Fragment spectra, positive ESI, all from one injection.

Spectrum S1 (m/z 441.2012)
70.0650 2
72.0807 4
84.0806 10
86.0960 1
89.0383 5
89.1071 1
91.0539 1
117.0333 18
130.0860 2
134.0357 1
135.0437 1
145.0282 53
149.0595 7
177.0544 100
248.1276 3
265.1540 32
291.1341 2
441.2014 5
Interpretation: [M+H]+ of C24H28N2O6. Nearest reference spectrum Diferuloyl putrescine, C(CCCNC(=O)C=Cc1ccc(O)c(OC)c1)NC(=O)C=Cc1ccc(O)c(OC)c1; the fit is partial, so an isomer is as likely. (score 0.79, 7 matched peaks). Retention time: 4.9 min.
Annotated peaks: 117.0333 C8H5O+ | 145.0282 C9H5O2+ | 149.0595 C9H9O2+ | 177.0544 C10H9O3+ | 248.1276 C14H18NO3+ | 265.1540 C14H21N2O3+ | 291.1341 C15H19N2O4+ | 441.2014 C24H29N2O6+ (precursor)

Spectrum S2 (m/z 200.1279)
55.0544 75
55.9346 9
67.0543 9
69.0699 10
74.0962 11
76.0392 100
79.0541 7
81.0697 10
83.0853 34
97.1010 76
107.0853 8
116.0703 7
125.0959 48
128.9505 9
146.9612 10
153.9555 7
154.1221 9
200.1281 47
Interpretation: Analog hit: 3-hydroxynonanoyl glycine | CCCCCCC(O)CC(=O)NCC(=O)O | [M+H-H2O]+ | delta -14.0157 | -CH2. (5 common, 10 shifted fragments) Ion formula C10H18NO3+. Treat the relationship as a lead only. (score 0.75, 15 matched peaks). Retention time: 4.9 min.
Annotated peaks: 55.0544 C4H7+ | 67.0543 C5H7+ | 69.0699 C5H9+ | 76.0392 C2H6NO2+ | 79.0541 C6H7+ | 81.0697 C6H9+ | 83.0853 C6H11+ | 97.1010 C7H13+ | 107.0853 C8H11+ loss of C2H7NO3 | 116.0703 C5H10NO2+ loss of C5H8O | 125.0959 C8H13O+ loss of C2H5NO2 | 154.1221 C9H16NO+ loss of CH2O2 | 200.1281 C10H18NO3+ (precursor)

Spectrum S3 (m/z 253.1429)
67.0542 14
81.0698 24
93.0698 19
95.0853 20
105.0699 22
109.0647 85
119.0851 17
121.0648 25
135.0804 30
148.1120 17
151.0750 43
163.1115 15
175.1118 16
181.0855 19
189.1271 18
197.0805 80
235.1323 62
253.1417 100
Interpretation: The ion is C14H21O4+. Retention time: 5.0 min.
Annotated peaks: 67.0542 C5H7+ | 81.0698 C6H9+ | 93.0698 C7H9+ | 95.0853 C7H11+ | 105.0699 C8H9+ | 109.0647 C7H9O+ | 119.0851 C9H11+ | 121.0648 C8H9O+ | 135.0804 C9H11O+ | 151.0750 C9H11O2+ | 163.1115 C11H15O+ loss of C3H6O3 | 175.1118 C12H15O+ loss of C2H6O3 | 181.0855 C10H13O3+ loss of C4H8O | 189.1271 C13H17O+ loss of CH2O2 + H2O | 197.0805 C10H13O4+ loss of C4H8 | 235.1323 C14H19O3+ loss of H2O | 253.1417 C14H21O4+ (precursor)

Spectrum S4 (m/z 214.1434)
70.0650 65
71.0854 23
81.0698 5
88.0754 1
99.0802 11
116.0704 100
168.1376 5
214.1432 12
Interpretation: Likely formula C11H19NO3 ([M+H]+, ion C11H20NO3+). Likely class: Carboxylic acids and derivatives. Retention time: 5.0 min.
Annotated peaks: 70.0650 C4H8N+ | 71.0854 C5H11+ | 81.0698 C6H9+ | 99.0802 C6H11O+ | 116.0704 C5H10NO2+ loss of C6H10O | 168.1376 C10H18NO+ loss of CH2O2 | 214.1432 C11H20NO3+ (precursor)
Structure candidates for C11H19NO3 [M+H]+, most likely first: 1-(4-methylpentanoyl)pyrrolidine-2-carboxylic acid, CC(C)CCC(=O)N1CCCC1C(=O)O (in silico) 11% | 1-hexanoylpyrrolidine-2-carboxylic acid, CCCCCC(=O)N1CCCC1C(=O)O 8% | none of these 81%

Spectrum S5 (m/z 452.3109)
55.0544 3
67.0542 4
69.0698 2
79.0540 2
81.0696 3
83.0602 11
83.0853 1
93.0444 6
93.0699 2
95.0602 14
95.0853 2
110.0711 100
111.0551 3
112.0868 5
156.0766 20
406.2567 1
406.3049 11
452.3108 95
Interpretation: Likely formula C24H41N3O5 ([M+H]+, ion C24H42N3O5+). Likely class: Carboxylic acids and derivatives. Retention time: 5.0 min.
Annotated peaks: 83.0602 C4H7N2+ | 93.0444 C5H5N2+ | 95.0602 C5H7N2+ | 110.0711 C5H8N3+ | 112.0868 C5H10N3+ | 156.0766 C6H10N3O2+ | 406.3049 C23H40N3O3+ loss of CH2O2 | 452.3108 C24H42N3O5+ (precursor)
Structure candidates for C24H41N3O5 [M+H]+, most likely first: O=C(O)CCCCCCCCCCCCCCCCC(=O)NC(Cc1cnc[nH]1)C(=O)O (in silico) 9% | O=C(CCCCCCCC1OC1CCCCCCCCO)NC(Cc1cnc[nH]1)C(=O)O (in silico) 5% | none of these 86%

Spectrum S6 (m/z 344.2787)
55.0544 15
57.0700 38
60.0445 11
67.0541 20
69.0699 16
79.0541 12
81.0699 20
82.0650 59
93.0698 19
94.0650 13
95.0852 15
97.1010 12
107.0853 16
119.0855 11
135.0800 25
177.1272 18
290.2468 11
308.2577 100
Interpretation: The ion is C19H38NO4+. Retention time: 5.0 min.
Annotated peaks: 55.0544 C4H7+ | 57.0700 C4H9+ | 60.0445 C2H6NO+ | 67.0541 C5H7+ | 69.0699 C5H9+ | 79.0541 C6H7+ | 81.0699 C6H9+ | 82.0650 C5H8N+ | 93.0698 C7H9+ | 94.0650 C6H8N+ | 95.0852 C7H11+ | 97.1010 C7H13+ | 107.0853 C8H11+ | 119.0855 C9H11+ | 135.0800 C9H11O+ | 177.1272 C12H17O+ | 290.2468 C19H32NO+ loss of 3 H2O | 308.2577 C19H34NO2+ loss of 2 H2O

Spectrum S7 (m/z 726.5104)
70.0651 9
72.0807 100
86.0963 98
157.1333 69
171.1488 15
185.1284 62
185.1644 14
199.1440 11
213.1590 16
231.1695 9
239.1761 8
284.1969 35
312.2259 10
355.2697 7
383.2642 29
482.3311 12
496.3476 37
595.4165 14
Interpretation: Likely formula C36H67N7O8 ([M+H]+, ion C36H68N7O8+). Likely class: Carboxylic acids and derivatives. Retention time: 5.0 min.
Annotated peaks: 70.0651 C4H8N+ | 72.0807 C4H10N+ | 86.0963 C5H12N+ | 157.1333 C8H17N2O+ | 171.1488 C9H19N2O+ | 185.1284 C9H17N2O2+ | 185.1644 C10H21N2O+ | 199.1440 C10H19N2O2+ | 213.1590 C11H21N2O2+ | 231.1695 C11H23N2O3+ | 239.1761 C13H23N2O2+ | 284.1969 C14H26N3O3+ | 312.2259 C14H28N6O2+• | 355.2697 C18H35N4O3+ | 496.3476 C25H46N5O5+ | 595.4165 C30H55N6O6+

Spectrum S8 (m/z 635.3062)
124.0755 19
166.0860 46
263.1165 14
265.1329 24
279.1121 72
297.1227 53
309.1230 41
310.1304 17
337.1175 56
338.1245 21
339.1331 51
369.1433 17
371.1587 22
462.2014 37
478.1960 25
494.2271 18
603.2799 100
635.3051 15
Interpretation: Likely formula C34H42N4O8 ([M+H]+, ion C34H43N4O8+). Likely class: Tetrapyrroles and derivatives. Retention time: 5.0 min.
Annotated peaks: 124.0755 C7H10NO+ | 166.0860 C9H12NO2+ | 263.1165 C17H15N2O+ | 265.1329 C17H17N2O+ | 279.1121 C17H15N2O2+ | 297.1227 C17H17N2O3+ | 309.1230 C18H17N2O3+ | 310.1304 C18H18N2O3+• | 337.1175 C19H17N2O4+ | 338.1245 C16H20NO7+ | 339.1331 C19H19N2O4+ | 369.1433 C20H21N2O5+ | 371.1587 C20H23N2O5+ | 462.2014 C26H28N3O5+ | 478.1960 C26H28N3O6+ | 494.2271 C27H32N3O6+ | 603.2799 C33H39N4O7+ loss of CH4O | 635.3051 C34H43N4O8+ (precursor)
Structure candidates for C34H42N4O8 [M+H]+, most likely first: CCC1=C(C)C(=O)NC1Cc1[nH]c2c(c1C)C(=O)C(C(=O)OC)C2c1[nH]c(CC2NC(=O)C(CCO)=C2C)c(C)c1CCC(=O)O (in silico) 7% | C=CC1=C(C)C(Cc2[nH]c(C3c4[nH]c(CC5NC(=O)C(C)C5CCO)c(C)c4C(=O)C3C(=O)OC)c(CCC(=O)O)c2C)NC1=O (in silico) 3% | none of these 90%

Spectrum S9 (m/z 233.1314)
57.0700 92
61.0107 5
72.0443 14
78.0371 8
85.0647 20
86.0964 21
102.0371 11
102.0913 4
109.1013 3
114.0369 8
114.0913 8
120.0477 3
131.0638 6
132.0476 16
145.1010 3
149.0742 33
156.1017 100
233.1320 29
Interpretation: The ion is C10H21N2O2S+. Likely class: Carboxylic acids and derivatives. Retention time: 5.1 min.
Annotated peaks: 57.0700 C4H9+ | 61.0107 C2H5S+ | 72.0443 C3H6NO+ | 78.0371 C2H8NS+ | 85.0647 C5H9O+ | 86.0964 C5H12N+ | 102.0371 C4H8NS+ | 114.0369 C5H8NS+ | 114.0913 C6H12NO+ | 131.0638 C5H11N2S+ | 132.0476 C5H10NOS+ | 149.0742 C5H13N2OS+ loss of C5H8O | 156.1017 C8H14NO2+ loss of C2H7NS | 233.1320 C10H21N2O2S+ (precursor)

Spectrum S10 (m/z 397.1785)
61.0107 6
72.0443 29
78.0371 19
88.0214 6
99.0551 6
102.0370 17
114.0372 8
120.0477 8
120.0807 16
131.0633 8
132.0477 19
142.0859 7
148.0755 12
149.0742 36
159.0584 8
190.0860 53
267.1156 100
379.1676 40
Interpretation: Likely formula C19H28N2O5S ([M+H]+, ion C19H29N2O5S+). Retention time: 5.1 min.
Annotated peaks: 61.0107 C2H5S+ | 72.0443 C3H6NO+ | 78.0371 C2H8NS+ | 88.0214 C3H6NS+ | 99.0551 C4H7N2O+ | 102.0370 C4H8NS+ | 114.0372 C5H8NS+ | 120.0477 C4H10NOS+ | 120.0807 C8H10N+ | 131.0633 C5H11N2S+ | 132.0477 C5H10NOS+ | 142.0859 C7H12NO2+ | 148.0755 C9H10NO+ | 149.0742 C5H13N2OS+ | 159.0584 C6H11N2OS+ | 190.0860 C11H12NO2+ | 267.1156 C13H19N2O2S+ | 379.1676 C19H27N2O4S+ loss of H2O
Structure candidates for C19H28N2O5S [M+H]+, most likely first: CC(C)(CO)C(O)C(=O)NCCC(=O)NCCSC(=O)Cc1ccccc1 (in silico) 24% | none of these 76%

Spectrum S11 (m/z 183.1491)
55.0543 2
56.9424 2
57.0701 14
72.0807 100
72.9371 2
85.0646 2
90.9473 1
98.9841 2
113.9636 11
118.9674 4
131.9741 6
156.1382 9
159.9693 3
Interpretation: The ion is C10H19N2O+. Possibly formed in the source. Retention time: 5.1 min.
Annotated peaks: 57.0701 C4H9+ | 72.0807 C4H10N+ | 156.1382 C9H18NO+ loss of HCN

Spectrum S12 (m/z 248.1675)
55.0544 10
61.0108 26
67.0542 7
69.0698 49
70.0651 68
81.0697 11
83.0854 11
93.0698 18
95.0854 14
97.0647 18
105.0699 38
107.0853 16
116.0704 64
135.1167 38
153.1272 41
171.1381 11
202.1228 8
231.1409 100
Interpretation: The ion is C12H26NO2S+. This ion alone may not settle the call. Retention time: 5.1 min.
Annotated peaks: 55.0544 C4H7+ | 61.0108 C2H5S+ | 67.0542 C5H7+ | 69.0698 C5H9+ | 81.0697 C6H9+ | 83.0854 C6H11+ | 93.0698 C7H9+ | 95.0854 C7H11+ | 97.0647 C6H9O+ | 105.0699 C8H9+ | 107.0853 C8H11+ | 135.1167 C10H15+ | 153.1272 C10H17O+ loss of C2H9NOS | 171.1381 C10H19O2+ loss of C2H7NS | 231.1409 C12H23O2S+ loss of NH3

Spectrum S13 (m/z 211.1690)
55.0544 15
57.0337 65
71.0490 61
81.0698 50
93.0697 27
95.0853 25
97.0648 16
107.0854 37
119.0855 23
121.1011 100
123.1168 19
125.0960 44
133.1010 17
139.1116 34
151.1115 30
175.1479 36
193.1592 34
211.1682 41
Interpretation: Likely formula C13H22O2 ([M+H]+, ion C13H23O2+). Retention time: 5.1 min.
Annotated peaks: 55.0544 C4H7+ | 57.0337 C3H5O+ | 71.0490 C4H7O+ | 81.0698 C6H9+ | 93.0697 C7H9+ | 95.0853 C7H11+ | 97.0648 C6H9O+ | 107.0854 C8H11+ | 121.1011 C9H13+ loss of C4H10O2 | 123.1168 C9H15+ loss of C4H8O2 | 125.0960 C8H13O+ loss of C5H10O | 133.1010 C10H13+ loss of C3H10O2 | 139.1116 C9H15O+ loss of C4H8O | 151.1115 C10H15O+ loss of C3H8O | 175.1479 C13H19+ loss of 2 H2O | 193.1592 C13H21O+ loss of H2O | 211.1682 C13H23O2+ (precursor)

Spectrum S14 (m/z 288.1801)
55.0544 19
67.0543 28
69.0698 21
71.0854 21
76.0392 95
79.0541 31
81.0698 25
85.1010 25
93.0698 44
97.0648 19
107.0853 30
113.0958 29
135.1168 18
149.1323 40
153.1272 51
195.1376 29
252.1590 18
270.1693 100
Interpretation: Likely formula C14H25NO5 ([M+H]+, ion C14H26NO5+). Likely class: Carboxylic acids and derivatives. Retention time: 5.1 min.
Annotated peaks: 55.0544 C4H7+ | 67.0543 C5H7+ | 69.0698 C5H9+ | 71.0854 C5H11+ | 76.0392 C2H6NO2+ | 79.0541 C6H7+ | 81.0698 C6H9+ | 85.1010 C6H13+ | 93.0698 C7H9+ | 97.0648 C6H9O+ | 107.0853 C8H11+ | 113.0958 C7H13O+ | 135.1168 C10H15+ | 149.1323 C11H17+ | 153.1272 C10H17O+ | 195.1376 C12H19O2+ loss of C2H7NO3 | 252.1590 C14H22NO3+ loss of 2 H2O | 270.1693 C14H24NO4+ loss of H2O

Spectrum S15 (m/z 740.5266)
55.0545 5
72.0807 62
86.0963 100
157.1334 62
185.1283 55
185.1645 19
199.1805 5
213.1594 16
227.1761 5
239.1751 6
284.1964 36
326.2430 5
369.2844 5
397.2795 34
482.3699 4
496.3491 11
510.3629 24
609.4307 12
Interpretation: Likely formula C37H69N7O8 ([M+H]+, ion C37H70N7O8+). Likely class: Carboxylic acids and derivatives. Retention time: 5.1 min.
Annotated peaks: 55.0545 C4H7+ | 72.0807 C4H10N+ | 86.0963 C5H12N+ | 157.1334 C8H17N2O+ | 185.1283 C9H17N2O2+ | 185.1645 C10H21N2O+ | 199.1805 C11H23N2O+ | 213.1594 C11H21N2O2+ | 227.1761 C12H23N2O2+ | 239.1751 C13H23N2O2+ | 284.1964 C14H26N3O3+ | 326.2430 C17H32N3O3+ | 496.3491 C25H46N5O5+ | 510.3629 C26H48N5O5+ | 609.4307 C31H57N6O6+

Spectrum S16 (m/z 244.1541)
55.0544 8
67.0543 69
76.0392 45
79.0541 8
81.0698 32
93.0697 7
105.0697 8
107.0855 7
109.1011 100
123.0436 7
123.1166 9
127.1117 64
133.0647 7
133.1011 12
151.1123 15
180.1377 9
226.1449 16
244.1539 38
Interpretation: The ion is C12H22NO4+. Likely class: Carboxylic acids and derivatives. Retention time: 5.1 min.
Annotated peaks: 55.0544 C4H7+ | 67.0543 C5H7+ | 76.0392 C2H6NO2+ | 79.0541 C6H7+ | 81.0698 C6H9+ | 93.0697 C7H9+ | 105.0697 C8H9+ | 107.0855 C8H11+ | 109.1011 C8H13+ | 123.0436 C7H7O2+ | 123.1166 C9H15+ | 127.1117 C8H15O+ | 133.0647 C9H9O+ | 133.1011 C10H13+ | 151.1123 C10H15O+ loss of C2H7NO3 | 180.1377 C11H18NO+ loss of CH2O2 + H2O | 244.1539 C12H22NO4+ (precursor)

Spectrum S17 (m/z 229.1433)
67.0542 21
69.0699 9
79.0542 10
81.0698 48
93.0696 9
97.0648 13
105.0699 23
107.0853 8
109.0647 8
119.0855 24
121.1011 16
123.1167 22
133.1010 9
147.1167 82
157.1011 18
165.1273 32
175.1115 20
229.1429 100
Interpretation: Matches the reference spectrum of FA 12:2;O2: C12H20O4, ion [M+H]+. Only the carbons, unsaturation and extra oxygens of the chain are known. Belongs to fatty acid. Retention time: 5.1 min.
Annotated peaks: 67.0542 C5H7+ | 69.0699 C5H9+ | 79.0542 C6H7+ | 81.0698 C6H9+ | 93.0696 C7H9+ | 97.0648 C6H9O+ | 105.0699 C8H9+ | 107.0853 C8H11+ | 109.0647 C7H9O+ | 119.0855 C9H11+ | 121.1011 C9H13+ | 123.1167 C9H15+ | 133.1010 C10H13+ loss of C2H8O4 | 147.1167 C11H15+ loss of CH6O4 | 157.1011 C12H13+ loss of H8O4 | 165.1273 C11H17O+ loss of CH2O2 + H2O | 175.1115 C12H15O+ loss of 3 H2O | 229.1429 C12H21O4+ (precursor)

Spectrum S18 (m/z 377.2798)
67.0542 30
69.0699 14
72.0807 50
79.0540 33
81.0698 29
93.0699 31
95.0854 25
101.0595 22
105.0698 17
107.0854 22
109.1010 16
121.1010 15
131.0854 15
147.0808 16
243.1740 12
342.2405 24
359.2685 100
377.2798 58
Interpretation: Likely formula C22H36N2O3 ([M+H]+, ion C22H37N2O3+). Retention time: 5.2 min.
Annotated peaks: 67.0542 C5H7+ | 69.0699 C5H9+ | 72.0807 C4H10N+ | 79.0540 C6H7+ | 81.0698 C6H9+ | 93.0699 C7H9+ | 95.0854 C7H11+ | 101.0595 C5H9O2+ | 105.0698 C8H9+ | 107.0854 C8H11+ | 109.1010 C8H13+ | 121.1010 C9H13+ | 131.0854 C10H11+ | 147.0808 C10H11O+ | 243.1740 C17H23O+ | 359.2685 C22H35N2O2+ loss of H2O | 377.2798 C22H37N2O3+ (precursor)

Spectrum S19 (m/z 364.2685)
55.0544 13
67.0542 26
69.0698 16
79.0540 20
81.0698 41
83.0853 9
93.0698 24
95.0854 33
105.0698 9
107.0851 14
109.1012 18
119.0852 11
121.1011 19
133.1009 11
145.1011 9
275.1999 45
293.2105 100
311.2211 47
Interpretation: Likely formula C18H34O6 ([M+NH4]+, ion C18H38NO6+). Likely class: Fatty Acyls. Retention time: 5.2 min.
Annotated peaks: 55.0544 C4H7+ | 67.0542 C5H7+ | 69.0698 C5H9+ | 79.0540 C6H7+ | 81.0698 C6H9+ | 83.0853 C6H11+ | 93.0698 C7H9+ | 95.0854 C7H11+ | 105.0698 C8H9+ | 107.0851 C8H11+ | 109.1012 C8H13+ | 119.0852 C9H11+ | 121.1011 C9H13+ | 133.1009 C10H13+ | 145.1011 C11H13+ | 275.1999 C18H27O2+ loss of H11NO4 | 293.2105 C18H29O3+ loss of H9NO3 | 311.2211 C18H31O4+ loss of 2 H2O + NH3
Structure candidates for C18H34O6 [M+NH4]+, most likely first: Phloionic acid, O=C(O)CCCCCCCC(O)C(O)CCCCCCCC(=O)O 46% | none of these 54%

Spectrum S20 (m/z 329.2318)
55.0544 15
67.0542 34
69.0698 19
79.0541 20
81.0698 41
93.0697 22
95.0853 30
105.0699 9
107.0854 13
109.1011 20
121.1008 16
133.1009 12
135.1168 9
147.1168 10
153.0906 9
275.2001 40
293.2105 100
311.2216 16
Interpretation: The ion is C18H33O5+. Likely class: Fatty Acyls. Retention time: 5.2 min.
Annotated peaks: 55.0544 C4H7+ | 67.0542 C5H7+ | 69.0698 C5H9+ | 79.0541 C6H7+ | 81.0698 C6H9+ | 93.0697 C7H9+ | 95.0853 C7H11+ | 105.0699 C8H9+ | 107.0854 C8H11+ | 109.1011 C8H13+ | 121.1008 C9H13+ | 133.1009 C10H13+ | 135.1168 C10H15+ | 147.1168 C11H15+ | 153.0906 C9H13O2+ | 275.2001 C18H27O2+ loss of 3 H2O | 293.2105 C18H29O3+ loss of 2 H2O | 311.2216 C18H31O4+ loss of H2O

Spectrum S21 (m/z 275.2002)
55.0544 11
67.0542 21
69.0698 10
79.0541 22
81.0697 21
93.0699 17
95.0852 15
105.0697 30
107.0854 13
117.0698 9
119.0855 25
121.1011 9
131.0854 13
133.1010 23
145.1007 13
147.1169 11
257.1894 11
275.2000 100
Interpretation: The ion is C18H27O2+. Possibly formed in the source. Retention time: 5.2 min.
Annotated peaks: 55.0544 C4H7+ | 67.0542 C5H7+ | 69.0698 C5H9+ | 79.0541 C6H7+ | 81.0697 C6H9+ | 93.0699 C7H9+ | 95.0852 C7H11+ | 105.0697 C8H9+ | 107.0854 C8H11+ | 117.0698 C9H9+ | 119.0855 C9H11+ | 121.1011 C9H13+ | 131.0854 C10H11+ | 133.1010 C10H13+ | 145.1007 C11H13+ | 147.1169 C11H15+ | 257.1894 C18H25O+ loss of H2O | 275.2000 C18H27O2+ (precursor)

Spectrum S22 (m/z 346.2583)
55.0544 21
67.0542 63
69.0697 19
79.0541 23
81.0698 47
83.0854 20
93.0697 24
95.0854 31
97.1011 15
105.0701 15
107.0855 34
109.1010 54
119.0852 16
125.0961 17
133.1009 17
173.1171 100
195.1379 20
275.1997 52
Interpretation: Likely formula C18H32O5 ([M+NH4]+, ion C18H36NO5+). Retention time: 5.3 min.
Annotated peaks: 55.0544 C4H7+ | 67.0542 C5H7+ | 69.0697 C5H9+ | 79.0541 C6H7+ | 81.0698 C6H9+ | 83.0854 C6H11+ | 93.0697 C7H9+ | 95.0854 C7H11+ | 97.1011 C7H13+ | 105.0701 C8H9+ | 107.0855 C8H11+ | 109.1010 C8H13+ | 119.0852 C9H11+ | 125.0961 C8H13O+ | 133.1009 C10H13+ | 173.1171 C9H17O3+ | 275.1997 C18H27O2+ loss of H9NO3

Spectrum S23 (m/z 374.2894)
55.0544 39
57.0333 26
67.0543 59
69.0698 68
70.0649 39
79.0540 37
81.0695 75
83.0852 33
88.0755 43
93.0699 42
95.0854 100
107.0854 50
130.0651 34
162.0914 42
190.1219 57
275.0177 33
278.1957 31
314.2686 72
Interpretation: The ion is C20H40NO5+. Retention time: 5.3 min.
Annotated peaks: 55.0544 C4H7+ | 57.0333 C3H5O+ | 67.0543 C5H7+ | 69.0698 C5H9+ | 79.0540 C6H7+ | 81.0695 C6H9+ | 83.0852 C6H11+ | 93.0699 C7H9+ | 95.0854 C7H11+ | 107.0854 C8H11+ | 162.0914 C10H12NO+ | 190.1219 C12H16NO+ | 278.1957 C13H28NO5+ loss of C7H12 | 314.2686 C18H36NO3+ loss of C2H4O2

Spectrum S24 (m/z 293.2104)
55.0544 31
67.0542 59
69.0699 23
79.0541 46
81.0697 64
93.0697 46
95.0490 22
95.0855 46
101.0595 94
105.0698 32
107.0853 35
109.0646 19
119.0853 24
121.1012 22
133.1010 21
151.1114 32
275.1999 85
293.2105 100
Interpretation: The ion is C18H29O3+. Retention time: 5.3 min.
Annotated peaks: 55.0544 C4H7+ | 67.0542 C5H7+ | 69.0699 C5H9+ | 79.0541 C6H7+ | 81.0697 C6H9+ | 93.0697 C7H9+ | 95.0490 C6H7O+ | 95.0855 C7H11+ | 101.0595 C5H9O2+ | 105.0698 C8H9+ | 107.0853 C8H11+ | 109.0646 C7H9O+ | 119.0853 C9H11+ | 121.1012 C9H13+ | 133.1010 C10H13+ | 151.1114 C10H15O+ | 275.1999 C18H27O2+ loss of H2O | 293.2105 C18H29O3+ (precursor)

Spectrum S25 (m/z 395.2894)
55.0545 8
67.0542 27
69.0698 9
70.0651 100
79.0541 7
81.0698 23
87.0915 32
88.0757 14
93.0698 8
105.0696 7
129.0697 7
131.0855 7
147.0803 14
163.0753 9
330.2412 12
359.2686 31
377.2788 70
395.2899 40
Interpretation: The ion is C22H39N2O4+. Retention time: 5.3 min.
Annotated peaks: 55.0545 C4H7+ | 67.0542 C5H7+ | 69.0698 C5H9+ | 70.0651 C4H8N+ | 79.0541 C6H7+ | 81.0698 C6H9+ | 87.0915 C4H11N2+ | 88.0757 C4H10NO+ | 93.0698 C7H9+ | 105.0696 C8H9+ | 129.0697 C10H9+ | 131.0855 C10H11+ | 147.0803 C10H11O+ | 163.0753 C10H11O2+ | 330.2412 C21H32NO2+ loss of CH7NO2 | 359.2686 C22H35N2O2+ loss of 2 H2O | 377.2788 C22H37N2O3+ loss of H2O | 395.2899 C22H39N2O4+ (precursor)

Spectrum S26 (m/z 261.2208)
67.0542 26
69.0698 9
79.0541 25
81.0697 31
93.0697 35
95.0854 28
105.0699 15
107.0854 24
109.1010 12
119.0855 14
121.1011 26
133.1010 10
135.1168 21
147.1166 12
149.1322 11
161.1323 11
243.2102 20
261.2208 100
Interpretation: The ion is C18H29O+. Retention time: 5.3 min.
Annotated peaks: 67.0542 C5H7+ | 69.0698 C5H9+ | 79.0541 C6H7+ | 81.0697 C6H9+ | 93.0697 C7H9+ | 95.0854 C7H11+ | 105.0699 C8H9+ | 107.0854 C8H11+ | 109.1010 C8H13+ | 119.0855 C9H11+ | 121.1011 C9H13+ | 133.1010 C10H13+ | 135.1168 C10H15+ | 147.1166 C11H15+ | 149.1322 C11H17+ | 161.1323 C12H17+ | 243.2102 C18H27+ loss of H2O | 261.2208 C18H29O+ (precursor)

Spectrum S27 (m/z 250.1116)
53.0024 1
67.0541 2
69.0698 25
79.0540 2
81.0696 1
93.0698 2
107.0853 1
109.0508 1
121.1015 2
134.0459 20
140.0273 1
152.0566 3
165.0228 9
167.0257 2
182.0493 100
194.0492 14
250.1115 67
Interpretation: The ion is C11H16N5S+. Retention time: 5.4 min.
Annotated peaks: 69.0698 C5H9+ | 134.0459 C5H4N5+ | 165.0228 C6H5N4S+ loss of C5H11N | 182.0493 C6H8N5S+ loss of C5H8 | 194.0492 C7H8N5S+ loss of C4H8 | 250.1115 C11H16N5S+ (precursor)

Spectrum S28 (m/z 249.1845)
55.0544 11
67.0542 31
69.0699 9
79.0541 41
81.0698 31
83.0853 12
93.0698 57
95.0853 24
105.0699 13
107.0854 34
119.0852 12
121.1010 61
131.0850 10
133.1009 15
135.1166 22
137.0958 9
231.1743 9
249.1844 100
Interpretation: The ion is C16H25O2+. Retention time: 5.4 min.
Annotated peaks: 55.0544 C4H7+ | 67.0542 C5H7+ | 69.0699 C5H9+ | 79.0541 C6H7+ | 81.0698 C6H9+ | 83.0853 C6H11+ | 93.0698 C7H9+ | 95.0853 C7H11+ | 105.0699 C8H9+ | 107.0854 C8H11+ | 119.0852 C9H11+ | 121.1010 C9H13+ | 131.0850 C10H11+ | 133.1009 C10H13+ | 135.1166 C10H15+ | 137.0958 C9H13O+ | 231.1743 C16H23O+ loss of H2O | 249.1844 C16H25O2+ (precursor)

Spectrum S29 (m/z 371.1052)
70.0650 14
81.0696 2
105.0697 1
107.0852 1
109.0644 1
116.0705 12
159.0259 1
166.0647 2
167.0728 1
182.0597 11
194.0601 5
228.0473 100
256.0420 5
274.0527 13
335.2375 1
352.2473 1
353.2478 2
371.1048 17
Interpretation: The ion is C19H19N2O4S+. Likely class: Carboxylic acids and derivatives. Retention time: 5.4 min.
Annotated peaks: 70.0650 C4H8N+ | 116.0705 C5H10NO2+ | 182.0597 C12H8NO+ | 194.0601 C13H8NO+ | 228.0473 C13H10NOS+ | 256.0420 C14H10NO2S+ | 274.0527 C14H12NO3S+ loss of C5H7NO | 371.1048 C19H19N2O4S+ (precursor)

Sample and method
Source: Mus musculus
Mass spectrometer: Q Exactive
This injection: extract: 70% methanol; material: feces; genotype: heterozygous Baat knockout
Data set: BAAT knockout mouse metabolome
